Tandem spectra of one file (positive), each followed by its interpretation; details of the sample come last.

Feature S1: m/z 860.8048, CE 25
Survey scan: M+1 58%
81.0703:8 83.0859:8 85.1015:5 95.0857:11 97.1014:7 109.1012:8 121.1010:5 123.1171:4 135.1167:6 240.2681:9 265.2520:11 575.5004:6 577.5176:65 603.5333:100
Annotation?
Likely formula C55H102O5 ([M+NH4]+, ion C55H106NO5+). Retention time: 17.9 min.
Peak formulas, by exact mass: m/z 603.5333 C39H71O4+; m/z 577.5176 C37H69O4+; m/z 265.2520 C18H33O+; m/z 240.2681 C16H34N+; m/z 135.1167 C10H15+; m/z 121.1010 C9H13+; m/z 109.1012 C8H13+; m/z 97.1014 C7H13+; m/z 95.0857 C7H11+; m/z 85.1015 C6H13+; m/z 83.0859 C6H11+; m/z 81.0703 C6H9+

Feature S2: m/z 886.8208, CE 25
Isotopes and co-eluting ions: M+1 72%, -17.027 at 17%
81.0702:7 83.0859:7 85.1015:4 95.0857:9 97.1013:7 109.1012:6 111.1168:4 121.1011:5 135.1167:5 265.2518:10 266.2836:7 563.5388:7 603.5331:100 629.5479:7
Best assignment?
Ion formula probably C57H108NO5+. Retention time: 17.9 min.
Peak formulas, by exact mass: m/z 603.5331 C39H71O4+; m/z 563.5388 C37H71O3+; m/z 266.2836 C18H36N+; m/z 265.2518 C18H33O+; m/z 135.1167 C10H15+; m/z 121.1011 C9H13+; m/z 109.1012 C8H13+; m/z 97.1013 C7H13+; m/z 95.0857 C7H11+; m/z 85.1015 C6H13+; m/z 83.0859 C6H11+; m/z 81.0702 C6H9+

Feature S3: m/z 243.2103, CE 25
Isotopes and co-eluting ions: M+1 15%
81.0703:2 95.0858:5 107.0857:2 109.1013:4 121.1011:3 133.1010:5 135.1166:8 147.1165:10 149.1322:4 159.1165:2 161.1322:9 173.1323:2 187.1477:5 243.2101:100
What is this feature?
Composition C18H27+; not identified further. Retention time: 17.9 min.
Peak formulas, by exact mass: m/z 243.2101 precursor; m/z 187.1477 C14H19+ loss of C4H8; m/z 173.1323 C13H17+ loss of C5H10; m/z 161.1322 C12H17+ loss of C6H10; m/z 159.1165 C12H15+ loss of C6H12; m/z 149.1322 C11H17+ loss of C7H10; m/z 147.1165 C11H15+ loss of C7H12; m/z 135.1166 C10H15+; m/z 133.1010 C10H13+; m/z 121.1011 C9H13+; m/z 109.1013 C8H13+; m/z 107.0857 C8H11+; m/z 95.0858 C7H11+; m/z 81.0703 C6H9+

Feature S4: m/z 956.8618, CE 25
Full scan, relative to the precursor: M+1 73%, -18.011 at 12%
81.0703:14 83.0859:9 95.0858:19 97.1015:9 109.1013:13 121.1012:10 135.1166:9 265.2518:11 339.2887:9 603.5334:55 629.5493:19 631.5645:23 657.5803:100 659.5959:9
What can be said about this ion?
triacylglycerol; TG 58:4; C61H110O6; [M+NH4]+. Retention time: 17.9 min.
Peak formulas, by exact mass: m/z 659.5959 C43H79O4+; m/z 657.5803 C43H77O4+; m/z 631.5645 C41H75O4+; m/z 629.5493 C41H73O4+; m/z 603.5334 C39H71O4+; m/z 339.2887 C21H39O3+; m/z 265.2518 C18H33O+; m/z 135.1166 C10H15+; m/z 121.1012 C9H13+; m/z 109.1013 C8H13+; m/z 97.1015 C7H13+; m/z 95.0858 C7H11+; m/z 83.0859 C6H11+; m/z 81.0703 C6H9+

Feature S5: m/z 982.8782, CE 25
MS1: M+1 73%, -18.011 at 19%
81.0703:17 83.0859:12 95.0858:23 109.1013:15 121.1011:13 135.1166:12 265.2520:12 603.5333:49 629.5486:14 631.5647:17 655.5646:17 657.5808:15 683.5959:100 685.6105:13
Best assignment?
Level 3: TG 60:5 | C63H112O6 | [M+NH4]+. Retention time: 17.9 min.
Peak formulas, by exact mass: m/z 683.5959 C45H79O4+; m/z 657.5808 C43H77O4+; m/z 655.5646 C43H75O4+; m/z 631.5647 C41H75O4+; m/z 603.5333 C39H71O4+; m/z 265.2520 C18H33O+; m/z 135.1166 C10H15+; m/z 121.1011 C9H13+; m/z 109.1013 C8H13+; m/z 95.0858 C7H11+; m/z 83.0859 C6H11+; m/z 81.0703 C6H9+

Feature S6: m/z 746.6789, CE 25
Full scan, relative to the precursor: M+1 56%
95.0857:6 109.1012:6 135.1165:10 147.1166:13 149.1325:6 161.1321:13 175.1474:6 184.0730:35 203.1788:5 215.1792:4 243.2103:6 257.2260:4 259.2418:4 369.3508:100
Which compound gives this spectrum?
Lipid: CE 24:4 (C51H84O2, [M+NH4]+). The chain is known only by its carbons and double bonds. Retention time: 17.9 min.
Peak formulas, by exact mass: m/z 369.3508 C27H45+; m/z 259.2418 C19H31+; m/z 257.2260 C19H29+; m/z 243.2103 C18H27+; m/z 215.1792 C16H23+; m/z 203.1788 C15H23+; m/z 175.1474 C13H19+; m/z 161.1321 C12H17+; m/z 149.1325 C11H17+; m/z 147.1166 C11H15+; m/z 135.1165 C10H15+; m/z 109.1012 C8H13+; m/z 95.0857 C7H11+

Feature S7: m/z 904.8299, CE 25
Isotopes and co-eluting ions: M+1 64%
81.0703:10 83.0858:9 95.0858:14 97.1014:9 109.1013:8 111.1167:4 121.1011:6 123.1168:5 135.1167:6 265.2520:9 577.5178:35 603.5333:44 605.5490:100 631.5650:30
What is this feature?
triacylglycerol; TG 54:2; C57H106O6; [M+NH4]+. Retention time: 17.9 min.
Peak formulas, by exact mass: m/z 631.5650 C41H75O4+; m/z 605.5490 C39H73O4+; m/z 603.5333 C39H71O4+; m/z 577.5178 C37H69O4+; m/z 265.2520 C18H33O+; m/z 135.1167 C10H15+; m/z 123.1168 C9H15+; m/z 121.1011 C9H13+; m/z 111.1167 C8H15+; m/z 109.1013 C8H13+; m/z 97.1014 C7H13+; m/z 95.0858 C7H11+; m/z 83.0858 C6H11+; m/z 81.0703 C6H9+

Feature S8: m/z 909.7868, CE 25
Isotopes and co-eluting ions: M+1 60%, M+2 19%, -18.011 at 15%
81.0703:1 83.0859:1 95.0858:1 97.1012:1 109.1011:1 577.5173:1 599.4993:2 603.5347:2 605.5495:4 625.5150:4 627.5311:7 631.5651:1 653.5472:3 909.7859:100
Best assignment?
Likely formula C57H106O6 ([M+Na]+, ion C57H106NaO6+). Class: Glycerolipids. Retention time: 17.9 min.
Peak formulas, by exact mass: m/z 909.7859 precursor; m/z 653.5472 C41H74NaO4+; m/z 627.5311 C39H72NaO4+; m/z 577.5173 C35H70NaO4+; m/z 109.1011 C8H13+; m/z 97.1012 C7H13+; m/z 95.0858 C7H11+; m/z 83.0859 C6H11+; m/z 81.0703 C6H9+

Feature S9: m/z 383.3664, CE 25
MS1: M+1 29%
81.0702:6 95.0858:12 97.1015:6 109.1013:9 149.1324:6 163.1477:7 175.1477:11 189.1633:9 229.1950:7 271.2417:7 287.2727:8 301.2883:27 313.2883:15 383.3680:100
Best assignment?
Composition C28H47+; not identified further. Retention time: 17.9 min.
Peak formulas, by exact mass: m/z 383.3680 precursor; m/z 313.2883 C23H37+ loss of C5H10; m/z 301.2883 C22H37+ loss of C6H10; m/z 287.2727 C21H35+ loss of C7H12; m/z 271.2417 C20H31+; m/z 229.1950 C17H25+; m/z 189.1633 C14H21+; m/z 175.1477 C13H19+; m/z 163.1477 C12H19+; m/z 149.1324 C11H17+; m/z 109.1013 C8H13+; m/z 97.1015 C7H13+; m/z 95.0858 C7H11+; m/z 81.0702 C6H9+

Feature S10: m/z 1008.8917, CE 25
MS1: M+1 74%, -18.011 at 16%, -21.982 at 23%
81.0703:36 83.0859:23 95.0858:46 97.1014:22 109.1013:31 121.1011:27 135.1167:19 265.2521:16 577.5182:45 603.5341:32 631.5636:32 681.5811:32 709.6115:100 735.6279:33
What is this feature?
Level 3: TG 62:6 | C65H114O6 | [M+NH4]+. Retention time: 17.9 min.
Peak formulas, by exact mass: m/z 735.6279 C49H83O4+; m/z 709.6115 C47H81O4+; m/z 681.5811 C45H77O4+; m/z 603.5341 C39H71O4+; m/z 577.5182 C37H69O4+; m/z 265.2521 C18H33O+; m/z 135.1167 C10H15+; m/z 121.1011 C9H13+; m/z 109.1013 C8H13+; m/z 97.1014 C7H13+; m/z 95.0858 C7H11+; m/z 83.0859 C6H11+; m/z 81.0703 C6H9+

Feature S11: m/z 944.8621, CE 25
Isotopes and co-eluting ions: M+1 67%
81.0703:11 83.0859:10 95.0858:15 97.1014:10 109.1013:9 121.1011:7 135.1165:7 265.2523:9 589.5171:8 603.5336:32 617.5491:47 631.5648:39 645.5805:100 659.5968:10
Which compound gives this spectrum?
triacylglycerol; TG 57:3; C60H110O6; [M+NH4]+. Retention time: 17.9 min.
Peak formulas, by exact mass: m/z 659.5968 C43H79O4+; m/z 645.5805 C42H77O4+; m/z 631.5648 C41H75O4+; m/z 617.5491 C40H73O4+; m/z 603.5336 C39H71O4+; m/z 265.2523 C18H33O+; m/z 135.1165 C10H15+; m/z 121.1011 C9H13+; m/z 109.1013 C8H13+; m/z 97.1014 C7H13+; m/z 95.0858 C7H11+; m/z 83.0859 C6H11+; m/z 81.0703 C6H9+

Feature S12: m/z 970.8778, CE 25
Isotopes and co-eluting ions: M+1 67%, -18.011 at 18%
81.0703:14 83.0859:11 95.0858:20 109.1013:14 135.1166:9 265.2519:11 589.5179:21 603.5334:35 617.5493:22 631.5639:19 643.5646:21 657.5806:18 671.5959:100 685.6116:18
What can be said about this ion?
triacylglycerol; TG 59:4; C62H112O6; [M+NH4]+. Retention time: 17.9 min.
Peak formulas, by exact mass: m/z 685.6116 C45H81O4+; m/z 671.5959 C44H79O4+; m/z 657.5806 C43H77O4+; m/z 643.5646 C42H75O4+; m/z 617.5493 C40H73O4+; m/z 603.5334 C39H71O4+; m/z 589.5179 C38H69O4+; m/z 265.2519 C18H33O+; m/z 135.1166 C10H15+; m/z 109.1013 C8H13+; m/z 95.0858 C7H11+; m/z 83.0859 C6H11+; m/z 81.0703 C6H9+

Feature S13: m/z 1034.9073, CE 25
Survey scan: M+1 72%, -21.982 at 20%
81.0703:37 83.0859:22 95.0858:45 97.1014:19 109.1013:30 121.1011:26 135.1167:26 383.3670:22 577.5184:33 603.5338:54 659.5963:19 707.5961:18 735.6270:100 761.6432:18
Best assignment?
Likely formula C67H116O6 ([M+NH4]+, ion C67H120NO6+). Retention time: 17.9 min.
Peak formulas, by exact mass: m/z 761.6432 C51H85O4+; m/z 735.6270 C49H83O4+; m/z 707.5961 C47H79O4+; m/z 659.5963 C43H79O4+; m/z 603.5338 C39H71O4+; m/z 577.5184 C37H69O4+; m/z 383.3670 C28H47+; m/z 135.1167 C10H15+; m/z 121.1011 C9H13+; m/z 109.1013 C8H13+; m/z 97.1014 C7H13+; m/z 95.0858 C7H11+; m/z 83.0859 C6H11+; m/z 81.0703 C6H9+

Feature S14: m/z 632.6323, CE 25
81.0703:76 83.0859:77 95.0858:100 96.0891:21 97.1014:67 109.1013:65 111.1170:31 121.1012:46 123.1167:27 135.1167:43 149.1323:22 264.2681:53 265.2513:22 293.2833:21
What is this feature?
ceramide; Cer 18:1;O2/24:0; C42H83NO3; [M+H-H2O]+. Retention time: 18.0 min.
Peak formulas, by exact mass: m/z 293.2833 C20H37O+; m/z 264.2681 C18H34N+; m/z 149.1323 C11H17+; m/z 135.1167 C10H15+; m/z 123.1167 C9H15+; m/z 121.1012 C9H13+; m/z 111.1170 C8H15+; m/z 109.1013 C8H13+; m/z 97.1014 C7H13+; m/z 95.0858 C7H11+; m/z 83.0859 C6H11+; m/z 81.0703 C6H9+

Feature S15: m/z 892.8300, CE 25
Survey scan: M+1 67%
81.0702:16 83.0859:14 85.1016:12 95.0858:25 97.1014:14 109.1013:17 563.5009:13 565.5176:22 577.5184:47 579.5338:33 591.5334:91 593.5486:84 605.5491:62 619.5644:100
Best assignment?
Level 3: TG 53:1 | C56H106O6 | [M+NH4]+. Retention time: 18.0 min.
Peak formulas, by exact mass: m/z 619.5644 C40H75O4+; m/z 605.5491 C39H73O4+; m/z 591.5334 C38H71O4+; m/z 579.5338 C37H71O4+; m/z 577.5184 C37H69O4+; m/z 565.5176 C36H69O4+; m/z 109.1013 C8H13+; m/z 97.1014 C7H13+; m/z 95.0858 C7H11+; m/z 85.1016 C6H13+; m/z 83.0859 C6H11+; m/z 81.0702 C6H9+

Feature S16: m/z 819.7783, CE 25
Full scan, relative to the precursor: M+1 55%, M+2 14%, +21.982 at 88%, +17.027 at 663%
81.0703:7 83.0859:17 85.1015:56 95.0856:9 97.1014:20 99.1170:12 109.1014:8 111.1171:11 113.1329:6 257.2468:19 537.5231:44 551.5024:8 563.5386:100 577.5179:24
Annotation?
Likely formula C53H102O5 ([M+H]+, ion C53H103O5+). Retention time: 18.0 min.
Peak formulas, by exact mass: m/z 577.5179 C37H69O4+; m/z 563.5386 C37H71O3+; m/z 551.5024 C35H67O4+; m/z 537.5231 C35H69O3+; m/z 257.2468 C16H33O2+; m/z 113.1329 C8H17+; m/z 111.1171 C8H15+; m/z 109.1014 C8H13+; m/z 99.1170 C7H15+; m/z 97.1014 C7H13+; m/z 95.0856 C7H11+; m/z 85.1015 C6H13+; m/z 83.0859 C6H11+; m/z 81.0703 C6H9+

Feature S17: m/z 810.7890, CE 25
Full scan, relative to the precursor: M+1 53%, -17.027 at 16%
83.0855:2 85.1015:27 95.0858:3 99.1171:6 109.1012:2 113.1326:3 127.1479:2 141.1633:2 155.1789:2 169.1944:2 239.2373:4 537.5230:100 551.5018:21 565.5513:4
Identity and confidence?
[M+NH4]+ of TG O-48:0, C51H100O5; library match, given at the level the spectrum supports. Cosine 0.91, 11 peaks. Retention time: 18.0 min.
Peak formulas, by exact mass: m/z 537.5230 C35H69O3+; m/z 239.2373 C16H31O+; m/z 169.1944 C12H25+; m/z 155.1789 C11H23+; m/z 141.1633 C10H21+; m/z 127.1479 C9H19+; m/z 113.1326 C8H17+; m/z 109.1012 C8H13+; m/z 99.1171 C7H15+; m/z 95.0858 C7H11+; m/z 85.1015 C6H13+; m/z 83.0855 C6H11+

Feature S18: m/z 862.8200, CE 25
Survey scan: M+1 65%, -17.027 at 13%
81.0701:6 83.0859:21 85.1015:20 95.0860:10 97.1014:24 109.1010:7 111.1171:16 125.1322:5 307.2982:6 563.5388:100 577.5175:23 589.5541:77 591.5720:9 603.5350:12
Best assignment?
Likely formula C55H104O5 ([M+NH4]+, ion C55H108NO5+). Class: Glycerolipids. Retention time: 18.0 min.
Peak formulas, by exact mass: m/z 591.5720 C39H75O3+; m/z 589.5541 C39H73O3+; m/z 563.5388 C37H71O3+; m/z 125.1322 C9H17+; m/z 111.1171 C8H15+; m/z 109.1010 C8H13+; m/z 97.1014 C7H13+; m/z 95.0860 C7H11+; m/z 85.1015 C6H13+; m/z 83.0859 C6H11+; m/z 81.0701 C6H9+

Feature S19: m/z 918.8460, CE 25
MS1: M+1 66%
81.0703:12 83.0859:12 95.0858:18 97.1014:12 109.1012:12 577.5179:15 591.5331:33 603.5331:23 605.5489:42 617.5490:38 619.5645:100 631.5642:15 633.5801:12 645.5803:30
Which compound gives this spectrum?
Lipid: TG 55:2 (C58H108O6, [M+NH4]+). Sum composition; the individual chains are not resolved. Retention time: 18.0 min.
Peak formulas, by exact mass: m/z 645.5803 C42H77O4+; m/z 633.5801 C41H77O4+; m/z 619.5645 C40H75O4+; m/z 617.5490 C40H73O4+; m/z 605.5489 C39H73O4+; m/z 591.5331 C38H71O4+; m/z 577.5179 C37H69O4+; m/z 109.1012 C8H13+; m/z 97.1014 C7H13+; m/z 95.0858 C7H11+; m/z 83.0859 C6H11+; m/z 81.0703 C6H9+

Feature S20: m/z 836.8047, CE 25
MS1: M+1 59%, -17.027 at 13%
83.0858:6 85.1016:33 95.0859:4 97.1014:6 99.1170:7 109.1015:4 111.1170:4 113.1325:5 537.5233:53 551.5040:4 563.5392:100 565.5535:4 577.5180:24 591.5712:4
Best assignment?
Likely formula C53H102O5 ([M+NH4]+, ion C53H106NO5+). Retention time: 18.0 min.
Peak formulas, by exact mass: m/z 563.5392 C37H71O3+; m/z 537.5233 C35H69O3+; m/z 113.1325 C8H17+; m/z 111.1170 C8H15+; m/z 99.1170 C7H15+; m/z 97.1014 C7H13+; m/z 85.1016 C6H13+; m/z 83.0858 C6H11+

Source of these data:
Organism: Homo sapiens
Acquired on: ABI Sciex 6600 TripleTOF
Strain: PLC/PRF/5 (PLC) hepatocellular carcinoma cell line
Material: Cultured cells
Genotype: circLARP2 knockout
Sample: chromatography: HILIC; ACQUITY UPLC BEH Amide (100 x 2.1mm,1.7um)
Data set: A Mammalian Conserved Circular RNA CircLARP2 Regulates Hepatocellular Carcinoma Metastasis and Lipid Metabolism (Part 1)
